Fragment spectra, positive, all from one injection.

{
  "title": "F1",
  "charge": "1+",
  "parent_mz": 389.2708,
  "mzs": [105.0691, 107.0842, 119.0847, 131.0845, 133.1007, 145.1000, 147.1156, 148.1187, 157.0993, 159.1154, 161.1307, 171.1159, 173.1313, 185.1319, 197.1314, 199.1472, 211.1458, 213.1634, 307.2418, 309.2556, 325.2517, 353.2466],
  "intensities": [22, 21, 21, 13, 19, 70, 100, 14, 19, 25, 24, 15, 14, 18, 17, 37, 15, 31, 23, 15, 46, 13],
  "label": ["C8H9+", "C8H11+", "C9H11+", "C10H11+", "C10H13+", "C11H13+", "C11H15+", "", "C12H13+", "C12H15+", "C12H17+", "C13H15+", "C13H17+", "C14H17+", "C15H17+", "C15H19+", "C16H19+", "C16H21+", "", "C23H33+ loss of CH4O4", "C23H33O+ loss of CH2O2 + H2O", "C24H33O2+ loss of 2 H2O"]
}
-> Ion formula C24H37O4+; adduct and structure open. RT 5.8 min.

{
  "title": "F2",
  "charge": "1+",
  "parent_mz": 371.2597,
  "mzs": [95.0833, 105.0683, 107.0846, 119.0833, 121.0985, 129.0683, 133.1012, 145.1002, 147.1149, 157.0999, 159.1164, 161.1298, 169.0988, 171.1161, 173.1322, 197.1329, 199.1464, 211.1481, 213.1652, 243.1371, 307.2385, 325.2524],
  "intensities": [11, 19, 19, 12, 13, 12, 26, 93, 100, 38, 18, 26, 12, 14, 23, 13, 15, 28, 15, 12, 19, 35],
  "label": ["", "C8H9+", "C8H11+", "", "", "C10H9+", "", "C11H13+", "C11H15+", "C12H13+", "C12H15+", "", "C13H13+", "C13H15+", "C13H17+", "", "C15H19+", "", "", "C16H19O2+", "C23H31+ loss of CH2O2 + H2O", ""]
}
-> Ion formula C24H35O3+; adduct and structure open. Likely class: Steroids and steroid derivatives. RT 5.8 min.

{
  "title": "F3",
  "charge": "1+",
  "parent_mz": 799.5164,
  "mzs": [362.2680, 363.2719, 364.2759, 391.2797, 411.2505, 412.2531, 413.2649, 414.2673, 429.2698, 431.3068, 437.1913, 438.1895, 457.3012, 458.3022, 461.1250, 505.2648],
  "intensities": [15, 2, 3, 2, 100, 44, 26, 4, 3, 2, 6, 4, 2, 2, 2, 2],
  "label": ["", "", "", "", "C26H35O4+", "", "", "", "", "", "", "", "", "", "", ""]
}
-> Ion formula C48H72NaO8+; adduct and structure open. RT 5.8 min.

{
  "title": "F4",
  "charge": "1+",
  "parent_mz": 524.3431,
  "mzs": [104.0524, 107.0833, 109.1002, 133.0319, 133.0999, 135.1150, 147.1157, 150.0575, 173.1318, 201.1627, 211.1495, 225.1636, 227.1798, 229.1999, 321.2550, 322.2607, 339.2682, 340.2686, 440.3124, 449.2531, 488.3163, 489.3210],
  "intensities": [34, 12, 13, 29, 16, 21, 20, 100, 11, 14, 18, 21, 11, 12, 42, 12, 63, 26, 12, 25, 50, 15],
  "label": ["C4H10NS+", "", "C8H13+", "", "C10H13+", "C10H15+", "C11H15+", "C5H12NO2S+", "C13H17+", "C15H21+", "C13H23S+", "C14H25S+", "C14H27S+", "", "", "", "C21H39OS+", "", "", "C25H39NO4S+•", "C29H46NO3S+ loss of 2 H2O", ""]
}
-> Likely formula C29H49NO5S ([M+H]+, ion C29H50NO5S+). RT 5.9 min.

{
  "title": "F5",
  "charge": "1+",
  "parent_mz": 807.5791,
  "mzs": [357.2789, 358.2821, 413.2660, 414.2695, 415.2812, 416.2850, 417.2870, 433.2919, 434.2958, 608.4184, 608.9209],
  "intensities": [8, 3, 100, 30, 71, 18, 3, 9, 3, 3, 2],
  "label": ["", "", "C26H37O4+", "", "", "", "", "C26H41O5+", "", "", ""]
}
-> Ion formula C48H80NaO8+; adduct and structure open. Likely class: Steroids and steroid derivatives. RT 6.0 min.

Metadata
Organism or sample type: Homo sapiens
Acquired on: maXis
Preparation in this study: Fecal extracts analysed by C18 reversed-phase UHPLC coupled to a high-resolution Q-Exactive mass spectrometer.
Clinical group: Crohn's disease
Material: feces
Study: IBD Severity Part 2 Human Samples
Tags: Human, IBD, Fecal, Serum
